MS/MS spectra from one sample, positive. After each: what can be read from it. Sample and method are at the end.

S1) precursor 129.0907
high (30-100%): 55.055 [C4H7+ (loss of C3H6O2)], 69.070 [C5H9+ (loss of C2H4O2)], 71.050 [C4H7O+ (loss of C3H6O)], 83.086 [C6H11+ (loss of CH2O2)], 111.080 [C7H11O+ (loss of H2O)]
mid (5-30%): 55.018 [C3H3O+ (loss of C4H10O)], 57.070 [C4H9+ (loss of C3H4O2)], 59.050 [C3H7O+ (loss of C4H6O)], 67.055 [C5H7+ (loss of C2H6O2)], 68.998, 69.034 [C4H5O+ (loss of C3H8O)], 73.065 [C4H9O+ (loss of C3H4O)], 83.049 [C5H7O+ (loss of C2H6O)], 84.045, 84.081, 88.076, 88.112, 93.070 [C7H9+ (loss of 2 H2O)], 101.060 [C5H9O2+ (loss of C2H4)], 111.044, 111.117, 129.091 [C7H13O2+ (precursor)]
low (0-5%): 87.081 [C5H11O+ (loss of C2H2O)]
Annotation: C7H13O2+; most likely C7H12O2 as [M+H]+. No structure assigned. Elutes at 6.1 min.

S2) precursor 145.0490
high (30-100%): 69.034 [C4H5O+ (loss of C2H4O3)], 85.029 [C4H5O2+ (loss of C2H4O2)], 97.029 [C5H5O2+ (loss of CH4O2)], 99.044 [C5H7O2+ (loss of CH2O2)], 100.112
mid (5-30%): 55.018 [C3H3O+ (loss of C3H6O3)], 57.034 [C3H5O+ (loss of C3H4O3)], 61.029 [C2H5O2+ (loss of C4H4O2)], 71.050 [C4H7O+ (loss of C2H2O3)], 72.081, 73.029 [C3H5O2+ (loss of C3H4O2)], 81.034 [C5H5O+ (loss of CH2O2 + H2O)], 81.070, 85.065, 99.081, 103.956, 109.029 [C6H5O2+ (loss of 2 H2O)], 121.965, 122.019, 127.039 [C6H7O3+ (loss of H2O)], 145.050 [C6H9O4+ (precursor)]
low (0-5%): 84.960, 109.101, 127.075
Annotation: Ion formula C6H9O4+; adduct and structure open. Elutes at 6.1 min.

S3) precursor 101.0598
high (30-100%): 55.055 [C4H7+ (loss of CH2O2)], 59.050 [C3H7O+ (loss of C2H2O)], 83.050 [C5H7O+ (loss of H2O)], 101.060 [C5H9O2+ (precursor)]
mid (5-30%): 56.966, 74.060, 74.097
low (0-5%): 57.070 [C4H9+ (loss of CO2)], 58.066, 79.018, 85.029 [C4H5O2+ (loss of CH4)]
Annotation: C5H9O2+; most likely C5H8O2 as [M+H]+. No structure assigned. Elutes at 6.1 min.
Possible structures for C5H8O2 [M+H]+ (probability): Acetylacetone, CC(=O)CC(C)=O: 19%; 4-Oxopentanal, CC(=O)CCC=O: 10%; Glutaraldehyde, O=CCCCC=O: 9%; not listed: 62%

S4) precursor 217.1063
high (30-100%): 69.070 [C5H9+], 111.117 [C8H15+], 155.070 [C8H11O3+ (loss of C2H6O2)], 173.080 [C8H13O4+ (loss of C2H4O)], 217.106 [C10H17O5+ (precursor)]
mid (5-30%): 83.049 [C5H7O+], 89.060 [C4H9O2+], 97.065 [C6H9O+], 111.044 [C6H7O2+], 125.060 [C7H9O2+ (loss of C3H8O3)], 129.070, 129.127 [C8H17O+ (loss of C2O4)], 143.070 [C7H11O3+ (loss of C3H6O2)]
Annotation: Ion formula C10H17O5+; adduct and structure open. Elutes at 6.1 min.

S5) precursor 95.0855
high (30-100%): 67.055 [C5H7+ (loss of C2H4)], 95.086 [C7H11+ (precursor)]
mid (5-30%): 55.055 [C4H7+ (loss of C3H4)], 93.070
low (0-5%): 65.039 [C5H5+ (loss of C2H6)], 68.050
Annotation: Ion formula C7H11+; adduct and structure open. Elutes at 6.1 min.

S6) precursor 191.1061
high (30-100%): 121.065 [C8H9O+ (loss of C4H6O)], 173.096 [C12H13O+ (loss of H2O)], 191.106 [C12H15O2+ (precursor)]
mid (5-30%): 59.050 [C3H7O+], 119.049 [C8H7O+ (loss of C4H8O)], 139.002, 145.101 [C11H13+ (loss of CH2O2)], 155.085 [C12H11+ (loss of 2 H2O)]
low (0-5%): 57.070 [C4H9+], 95.086 [C7H11+ (loss of C5H4O2)], 101.060 [C5H9O2+ (loss of C7H6)], 147.080 [C10H11O+ (loss of C2H4O)], 149.023, 150.026, 154.932, 158.072, 172.942
Annotation: Ion formula C12H15O2+; adduct and structure open. Elutes at 6.1 min.

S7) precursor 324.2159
high (30-100%): 149.023 [C8H5O3+], 172.133 [C9H18NO2+]
mid (5-30%): 154.122 [C9H16NO+], 216.994
low (0-5%): 57.071 [C4H9+], 121.153, 201.031
Annotation: Ion formula C18H30NO4+; adduct and structure open. Elutes at 6.1 min.

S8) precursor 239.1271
high (30-100%): 59.050 [C3H7O+], 105.034 [C7H5O+], 163.075 [C10H11O2+ (loss of C3H8O2)]
mid (5-30%): 95.086 [C7H11+], 103.075 [C5H11O2+], 119.085 [C9H11+], 129.139
low (0-5%): 89.060 [C4H9O2+], 91.055 [C7H7+], 164.079, 195.123
Annotation: C13H19O4+; most likely C13H18O4 as [M+H]+. No structure assigned. Elutes at 6.1 min.
Possible structures for C13H18O4 [M+H]+ (probability): 2-[2-(2-methoxyethoxy)ethoxy]-1-phenylethanone, COCCOCCOCC(=O)c1ccccc1: 14%; 1-(2-hydroxypropoxy)propan-2-yl benzoate, CC(O)COCC(C)OC(=O)c1ccccc1: 9%; not listed: 77%

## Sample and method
Organisms in the study include: Bacteria, Fungi
Acquired on: Q Exactive Plus
Setting: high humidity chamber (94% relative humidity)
Material: building material coupon swab
Title: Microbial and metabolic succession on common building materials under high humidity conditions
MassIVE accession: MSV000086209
